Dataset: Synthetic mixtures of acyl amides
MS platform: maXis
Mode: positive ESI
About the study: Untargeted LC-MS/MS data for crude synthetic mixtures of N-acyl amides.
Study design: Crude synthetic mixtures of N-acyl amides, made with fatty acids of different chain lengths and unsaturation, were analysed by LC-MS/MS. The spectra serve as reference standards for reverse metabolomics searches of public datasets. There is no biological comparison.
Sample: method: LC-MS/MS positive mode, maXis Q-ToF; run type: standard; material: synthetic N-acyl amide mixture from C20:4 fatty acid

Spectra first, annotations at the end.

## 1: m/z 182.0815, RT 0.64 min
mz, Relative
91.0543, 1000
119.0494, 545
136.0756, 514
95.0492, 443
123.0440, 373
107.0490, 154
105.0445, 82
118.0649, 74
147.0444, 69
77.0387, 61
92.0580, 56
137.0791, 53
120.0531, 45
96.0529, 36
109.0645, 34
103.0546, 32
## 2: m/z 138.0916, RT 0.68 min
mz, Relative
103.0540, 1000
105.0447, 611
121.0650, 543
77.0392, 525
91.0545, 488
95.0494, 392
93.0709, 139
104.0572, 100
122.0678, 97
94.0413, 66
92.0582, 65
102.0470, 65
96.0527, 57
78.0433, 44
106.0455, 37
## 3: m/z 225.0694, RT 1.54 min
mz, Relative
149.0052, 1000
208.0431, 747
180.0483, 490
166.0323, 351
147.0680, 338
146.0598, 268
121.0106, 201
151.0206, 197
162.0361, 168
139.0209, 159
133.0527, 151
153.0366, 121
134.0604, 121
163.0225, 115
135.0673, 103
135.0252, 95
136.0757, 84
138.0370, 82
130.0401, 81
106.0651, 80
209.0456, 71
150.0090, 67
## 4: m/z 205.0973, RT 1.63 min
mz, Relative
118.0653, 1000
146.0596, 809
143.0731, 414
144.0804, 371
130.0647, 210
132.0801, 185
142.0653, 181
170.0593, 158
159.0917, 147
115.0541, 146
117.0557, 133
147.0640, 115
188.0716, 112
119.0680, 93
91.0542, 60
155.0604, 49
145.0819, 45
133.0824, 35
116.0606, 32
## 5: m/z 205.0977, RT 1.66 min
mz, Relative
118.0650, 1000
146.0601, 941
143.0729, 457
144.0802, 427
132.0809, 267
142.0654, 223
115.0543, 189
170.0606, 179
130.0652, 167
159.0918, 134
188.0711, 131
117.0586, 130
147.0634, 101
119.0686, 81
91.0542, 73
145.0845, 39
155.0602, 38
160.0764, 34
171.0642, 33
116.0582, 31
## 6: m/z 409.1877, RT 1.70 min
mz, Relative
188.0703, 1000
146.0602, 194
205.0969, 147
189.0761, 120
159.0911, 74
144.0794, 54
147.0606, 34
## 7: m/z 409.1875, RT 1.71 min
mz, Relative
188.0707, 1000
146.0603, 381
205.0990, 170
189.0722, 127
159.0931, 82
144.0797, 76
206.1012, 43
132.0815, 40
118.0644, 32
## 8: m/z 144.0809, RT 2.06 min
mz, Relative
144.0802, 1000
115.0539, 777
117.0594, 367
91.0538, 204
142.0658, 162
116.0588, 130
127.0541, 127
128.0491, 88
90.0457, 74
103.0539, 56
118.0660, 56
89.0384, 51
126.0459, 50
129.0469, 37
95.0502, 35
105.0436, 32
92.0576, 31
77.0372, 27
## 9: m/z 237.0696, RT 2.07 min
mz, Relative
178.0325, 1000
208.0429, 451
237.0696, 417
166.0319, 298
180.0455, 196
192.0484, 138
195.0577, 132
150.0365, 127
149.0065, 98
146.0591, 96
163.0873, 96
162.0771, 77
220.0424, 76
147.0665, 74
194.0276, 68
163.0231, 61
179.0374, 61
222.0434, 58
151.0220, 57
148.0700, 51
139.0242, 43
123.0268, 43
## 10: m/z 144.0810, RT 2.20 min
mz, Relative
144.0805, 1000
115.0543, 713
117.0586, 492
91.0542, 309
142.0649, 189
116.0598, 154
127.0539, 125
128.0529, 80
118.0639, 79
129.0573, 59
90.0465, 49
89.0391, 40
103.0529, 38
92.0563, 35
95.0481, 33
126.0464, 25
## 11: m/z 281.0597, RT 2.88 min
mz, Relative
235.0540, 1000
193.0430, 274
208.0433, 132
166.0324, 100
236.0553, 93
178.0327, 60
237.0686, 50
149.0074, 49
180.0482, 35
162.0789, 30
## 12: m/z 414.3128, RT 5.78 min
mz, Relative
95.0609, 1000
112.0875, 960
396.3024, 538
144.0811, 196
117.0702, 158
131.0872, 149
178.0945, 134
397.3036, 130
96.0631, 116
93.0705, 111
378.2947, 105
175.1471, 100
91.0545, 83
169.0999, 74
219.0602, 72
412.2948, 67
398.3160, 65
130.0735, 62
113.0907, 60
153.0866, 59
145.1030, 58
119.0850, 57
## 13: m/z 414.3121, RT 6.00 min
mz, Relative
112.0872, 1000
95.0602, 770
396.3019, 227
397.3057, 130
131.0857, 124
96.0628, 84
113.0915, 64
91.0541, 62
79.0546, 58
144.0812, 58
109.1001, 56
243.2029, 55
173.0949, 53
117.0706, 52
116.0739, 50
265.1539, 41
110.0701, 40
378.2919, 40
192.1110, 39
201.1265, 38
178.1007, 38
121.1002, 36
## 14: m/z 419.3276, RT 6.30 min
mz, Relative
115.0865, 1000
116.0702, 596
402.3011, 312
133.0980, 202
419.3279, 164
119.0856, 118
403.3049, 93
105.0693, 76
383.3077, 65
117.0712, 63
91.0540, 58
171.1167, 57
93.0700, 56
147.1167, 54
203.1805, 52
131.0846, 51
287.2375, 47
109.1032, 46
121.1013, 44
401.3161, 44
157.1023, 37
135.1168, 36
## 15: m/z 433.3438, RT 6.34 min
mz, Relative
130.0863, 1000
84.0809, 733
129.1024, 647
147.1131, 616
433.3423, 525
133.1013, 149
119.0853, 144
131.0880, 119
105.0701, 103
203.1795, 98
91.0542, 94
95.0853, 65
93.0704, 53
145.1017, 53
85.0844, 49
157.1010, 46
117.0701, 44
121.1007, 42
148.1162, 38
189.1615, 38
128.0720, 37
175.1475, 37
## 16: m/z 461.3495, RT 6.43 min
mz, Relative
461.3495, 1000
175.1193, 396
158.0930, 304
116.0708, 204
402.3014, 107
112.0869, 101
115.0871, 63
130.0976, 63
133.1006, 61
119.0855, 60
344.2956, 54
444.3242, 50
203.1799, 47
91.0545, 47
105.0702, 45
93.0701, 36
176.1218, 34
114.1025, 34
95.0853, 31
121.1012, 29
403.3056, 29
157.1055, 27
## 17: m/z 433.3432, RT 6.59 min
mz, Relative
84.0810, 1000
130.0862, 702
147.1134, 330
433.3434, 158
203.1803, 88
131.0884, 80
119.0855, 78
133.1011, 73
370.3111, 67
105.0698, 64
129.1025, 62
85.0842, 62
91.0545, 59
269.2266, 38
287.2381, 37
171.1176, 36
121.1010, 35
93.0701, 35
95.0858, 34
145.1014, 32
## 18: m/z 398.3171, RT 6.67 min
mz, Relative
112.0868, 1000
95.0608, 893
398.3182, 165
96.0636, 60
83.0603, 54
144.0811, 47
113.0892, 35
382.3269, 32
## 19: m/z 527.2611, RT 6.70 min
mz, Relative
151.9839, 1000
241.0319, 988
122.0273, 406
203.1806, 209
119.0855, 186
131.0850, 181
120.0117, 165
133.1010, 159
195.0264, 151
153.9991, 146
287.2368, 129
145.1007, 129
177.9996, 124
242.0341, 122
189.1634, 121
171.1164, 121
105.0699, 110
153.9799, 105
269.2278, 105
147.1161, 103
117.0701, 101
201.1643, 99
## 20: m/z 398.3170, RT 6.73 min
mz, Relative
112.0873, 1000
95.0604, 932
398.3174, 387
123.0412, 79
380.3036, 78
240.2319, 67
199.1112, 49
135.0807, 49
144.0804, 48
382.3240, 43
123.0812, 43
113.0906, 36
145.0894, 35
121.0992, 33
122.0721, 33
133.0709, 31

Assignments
1 (182.0815): Level 2: Tyrosine | C9H11NO3 | [M+H]+ | NC(Cc1ccc(O)cc1)C(=O)O Isomers are not excluded.
Peak formulas, by exact mass: 147.0444 C9H7O2+ loss of H2O + NH3 | 136.0756 C8H10NO+ tyrosine immonium | 123.0440 C7H7O2+ loss of C2H5NO | 119.0494 C8H7O+ loss of CH5NO2 | 118.0649 C8H8N+ loss of CH2O2 + H2O | 109.0645 C7H9O+ (piece *Cc1ccc(O)cc1) | 107.0490 C7H7O+ hydroxybenzyl | 103.0546 C8H7+ loss of CH5NO3 | 95.0492 C6H7O+ (piece *c1ccc(O)cc1) | 91.0543 C7H7+ benzyl/tropylium | 77.0387 C6H5+ phenyl
2 (138.0916): Ion formula C8H12NO+; adduct and structure open. Class: Benzene and substituted derivatives. Confidence 1.00.
Peak formulas, by exact mass: 121.0650 C8H9O+ loss of NH3 | 103.0540 C8H7+ loss of H2O + NH3 | 95.0494 C6H7O+ loss of C2H5N | 93.0709 C7H9+ loss of CH3NO | 91.0545 C7H7+ loss of CH5NO | 77.0392 C6H5+ loss of C2H7NO
3 (225.0694): C10H13N2O2S+; most likely C10H12N2O2S as [M+H]+. No structure assigned. Confidence 0.93.
Candidates for C10H12N2O2S [M+H]+, with the chance of each: NCCc1cc(O)c2c(c1)SCC(=O)N2 (in silico) (0.06) | NCCc1cc(O)c2c(c1)SC(=O)CN2 (in silico) (0.04) | NCCc1ccc(O)c2c1SC(C=O)N2 (0.03) | NCCc1ccc(O)c2c1SCC(=O)N2 (in silico) (0.03) | none of these (0.84)
Peak formulas, by exact mass: 208.0431 C10H10NO2S+ loss of NH3 | 180.0483 C9H10NOS+ loss of CH3NO | 166.0323 C8H8NOS+ loss of C2H5NO | 153.0366 C8H9OS+ loss of C2H4N2O | 151.0206 C8H7OS+ loss of C2H6N2O | 149.0052 C8H5OS+ loss of C2H8N2O | 147.0680 C9H9NO+• | 146.0598 C9H8NO+ loss of CH5NOS | 139.0209 C7H7OS+ loss of C3H6N2O | 138.0370 C7H8NS+ loss of C3H5NO2 | 136.0757 C8H10NO+ loss of C2H3NOS | 135.0673 C8H9NO+• | 134.0604 C8H8NO+ loss of C2H5NOS | 133.0527 C8H7NO+• | 121.0106 C7H5S+ | 106.0651 C7H8N+
4 (205.0973): Tryptophan, C11H12N2O2, [M+H]+, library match (level 2). SMILES NC(Cc1c[nH]c2ccccc12)C(=O)O Isomers are not excluded.
Peak formulas, by exact mass: 188.0716 C11H10NO2+ loss of NH3 | 170.0593 C11H8NO+ loss of H2O + NH3 | 159.0917 C10H11N2+ tryptophan immonium | 146.0596 C9H8NO+ loss of C2H5NO | 143.0731 C10H9N+• | 142.0653 C10H8N+ loss of CH5NO2 | 132.0801 C9H10N+ (piece *Cc1c[nH]c2ccccc12) | 130.0647 C9H8N+ indolylmethyl (quinolinium) | 118.0653 C8H8N+ (piece *c1c[nH]c2ccccc12) | 115.0541 C9H7+ loss of C2H6N2O2 | 91.0542 C7H7+
5 (205.0977): Neutral formula C11H12N2O2 ([M+H]+); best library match Tryptophan, SMILES NC(Cc1c[nH]c2ccccc12)C(=O)O.
Peak formulas, by exact mass: 188.0711 C11H10NO2+ loss of NH3 | 170.0606 C11H8NO+ loss of H2O + NH3 | 159.0918 C10H11N2+ tryptophan immonium | 146.0601 C9H8NO+ loss of C2H5NO | 143.0729 C10H9N+• | 142.0654 C10H8N+ loss of CH5NO2 | 132.0809 C9H10N+ (piece *Cc1c[nH]c2ccccc12) | 130.0652 C9H8N+ indolylmethyl (quinolinium) | 118.0650 C8H8N+ (piece *c1c[nH]c2ccccc12) | 115.0543 C9H7+ loss of C2H6N2O2 | 91.0542 C7H7+
6 (409.1877): Ion formula C22H25N4O4+; adduct and structure open. Class: Indoles and derivatives. Confidence 0.99.
Candidates for C11H12N2O2 [2M+H]+, with the chance of each: Tryptophan, NC(Cc1c[nH]c2ccccc12)C(=O)O (0.30) | none of these (0.70)
Peak formulas, by exact mass: 205.0969 C11H13N2O2+ | 188.0703 C11H10NO2+ | 159.0911 C10H11N2+ | 146.0602 C9H8NO+
7 (409.1875): Ion formula C22H25N4O4+; adduct and structure open.
Candidates for C11H12N2O2 [2M+H]+, with the chance of each: Tryptophan, NC(Cc1c[nH]c2ccccc12)C(=O)O (0.30) | none of these (0.70)
Peak formulas, by exact mass: 188.0707 C11H10NO2+ | 146.0603 C9H8NO+
8 (144.0809): Ion formula C10H10N+; adduct and structure open. Class: Indoles and derivatives. Confidence 1.00.
Peak formulas, by exact mass: 128.0491 C9H6N+ loss of CH4 | 127.0541 C10H7+ loss of NH3 | 118.0660 C8H8N+ loss of C2H2 | 115.0539 C9H7+ loss of CH3N | 103.0539 C8H7+ loss of C2H3N | 91.0538 C7H7+ loss of C3H3N | 89.0384 C7H5+ loss of C3H5N
9 (237.0696): C11H13N2O2S+; most likely C11H12N2O2S as [M+H]+. No structure assigned. Confidence 0.94.
Peak formulas, by exact mass: 237.0696 C11H13N2O2S+ (precursor) | 220.0424 C11H10NO2S+ loss of NH3 | 208.0429 C10H10NO2S+ loss of CH3N | 194.0276 C9H8NO2S+ loss of C2H5N | 192.0484 C10H10NOS+ loss of CH3NO | 178.0325 C9H8NOS+ loss of C2H5NO | 166.0319 C8H8NOS+ loss of C3H5NO | 163.0873 C9H11N2O+ loss of C2H2OS | 151.0220 C8H7OS+ loss of C3H6N2O | 150.0365 C8H8NS+ loss of C3H5NO2 | 149.0065 C8H5OS+ loss of C3H8N2O | 123.0268 C7H7S+
10 (144.0810): Ion formula C10H10N+; adduct and structure open.
Peak formulas, by exact mass: 127.0539 C10H7+ loss of NH3 | 115.0543 C9H7+ loss of CH3N | 91.0542 C7H7+ loss of C3H3N | 89.0391 C7H5+ loss of C3H5N
11 (281.0597): C12H13N2O4S+; most likely C12H12N2O4S as [M+H]+. No structure assigned. Confidence 0.91.
Peak formulas, by exact mass: 237.0686 C11H13N2O2S+ loss of CO2 | 235.0540 C11H11N2O2S+ loss of CH2O2 | 208.0433 C10H10NO2S+ loss of C2H3NO2 | 193.0430 C9H9N2OS+ loss of C3H4O3 | 178.0327 C9H8NOS+ | 166.0324 C8H8NOS+
12 (414.3128): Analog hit: *NCCc1ncc[nH]1 with * = one 20:5 acyl chain | [M+H]+ | delta +18.0106 | +H2O. Ion formula C25H40N3O2+. Treat the relationship as a lead only.
Peak formulas, by exact mass: 396.3024 C25H38N3O+ loss of H2O | 119.0850 C9H11+ | 117.0702 C9H9+ | 112.0875 C5H10N3+ | 95.0609 C5H7N2+ | 93.0705 C7H9+ | 91.0545 C7H7+
13 (414.3121): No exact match. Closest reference: *NCCc1ncc[nH]1 with * = one 20:5 acyl chain ([M+H]+ 396.3009), shifted by +18.0106 (+H2O). Ion formula C25H40N3O2+. Probably water added: a hydrated form, or a less dehydrated ion of the same compound; the site is not known. The scaffold is a hypothesis.
Peak formulas, by exact mass: 396.3019 C25H38N3O+ loss of H2O | 378.2919 C25H36N3+ loss of 2 H2O | 131.0857 C10H11+ | 117.0706 C9H9+ | 112.0872 C5H10N3+ | 95.0602 C5H7N2+ | 91.0541 C7H7+ | 79.0546 C6H7+
14 (419.3276): C25H43N2O3+; most likely C25H42N2O3 as [M+H]+. No structure assigned.
Peak formulas, by exact mass: 419.3279 C25H43N2O3+ (precursor) | 402.3011 C25H40NO3+ loss of NH3 | 401.3161 C25H41N2O2+ loss of H2O | 383.3077 C25H39N2O+ loss of 2 H2O | 287.2375 C20H31O+ | 203.1805 C15H23+ | 171.1167 C13H15+ | 147.1167 C11H15+ | 133.0980 C5H13N2O2+ | 121.1013 C9H13+ | 119.0856 C9H11+ | 116.0702 C5H10NO2+ | 115.0865 C5H11N2O+ | 105.0693 C8H9+ | 93.0700 C7H9+ | 91.0540 C7H7+
15 (433.3438): [M+H]+ of FA 20:4 amide of lysine, C26H44N2O3. Confidence 0.94.
Peak formulas, by exact mass: 433.3423 C26H45N2O3+ (precursor) | 203.1795 C15H23+ | 157.1010 C12H13+ | 147.1131 C6H15N2O2+ | 145.1017 C11H13+ | 133.1013 C10H13+ | 130.0863 C6H12NO2+ | 129.1024 C6H13N2O+ | 121.1007 C9H13+ | 119.0853 C9H11+ | 117.0701 C9H9+ | 105.0701 C8H9+ | 95.0853 C7H11+ | 93.0704 C7H9+ | 91.0542 C7H7+ | 84.0809 C5H10N+
16 (461.3495): [M+H]+ of FA 20:4 amide of arginine, C26H44N4O3; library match, given at the level the spectrum supports.
Peak formulas, by exact mass: 461.3495 C26H45N4O3+ (precursor) | 444.3242 C26H42N3O3+ loss of NH3 | 402.3014 C25H40NO3+ loss of CH5N3 | 344.2956 C23H38NO+ | 203.1799 C15H23+ | 175.1193 C6H15N4O2+ | 158.0930 C6H12N3O2+ | 133.1006 C10H13+ | 130.0976 C5H12N3O+ | 121.1012 C9H13+ | 119.0855 C9H11+ | 116.0708 C5H10NO2+ | 115.0871 C5H11N2O+ | 114.1025 C5H12N3+ | 112.0869 C5H10N3+ | 105.0702 C8H9+ | 95.0853 C7H11+ | 93.0701 C7H9+ | 91.0545 C7H7+
17 (433.3432): [M+H]+ of FA 20:4 amide of lysine, C26H44N2O3. Confidence 0.93.
Peak formulas, by exact mass: 433.3434 C26H45N2O3+ (precursor) | 370.3111 C25H40NO+ loss of CH5NO2 | 203.1803 C15H23+ | 147.1134 C6H15N2O2+ | 133.1011 C10H13+ | 130.0862 C6H12NO2+ | 129.1025 C6H13N2O+ | 119.0855 C9H11+ | 105.0698 C8H9+ | 91.0545 C7H7+ | 84.0810 C5H10N+
18 (398.3171): C25H40N3O+; most likely C25H39N3O as [M+H]+. No structure assigned. Class: Fatty Acyls.
Peak formulas, by exact mass: 398.3182 C25H40N3O+ (precursor) | 112.0868 C5H10N3+ | 95.0608 C5H7N2+ | 83.0603 C4H7N2+
19 (527.2611): C26H43N2O5S2+ fits the precursor and fragments; [M+H]+ of C26H42N2O5S2. Structure not assigned.
Peak formulas, by exact mass: 287.2368 C20H31O+ | 269.2278 C20H29+ | 203.1806 C15H23+ | 201.1643 C15H21+ | 189.1634 C14H21+ | 177.9996 C5H8NO2S2+ | 171.1164 C13H15+ | 153.9991 C3H8NO2S2+ | 153.9799 C2H4NO5S+ | 151.9839 C3H6NO2S2+ | 147.1161 C11H15+ | 145.1007 C11H13+ | 133.1010 C10H13+ | 131.0850 C10H11+ | 122.0273 C3H8NO2S+ | 120.0117 C3H6NO2S+ | 119.0855 C9H11+ | 117.0701 C9H9+ | 105.0699 C8H9+
20 (398.3170): C25H40N3O+; most likely C25H39N3O as [M+H]+. No structure assigned.
Peak formulas, by exact mass: 398.3174 C25H40N3O+ (precursor) | 240.2319 C15H30NO+ | 199.1112 C14H15O+ | 135.0807 C9H11O+ | 123.0812 C8H11O+ | 112.0873 C5H10N3+ | 95.0604 C5H7N2+
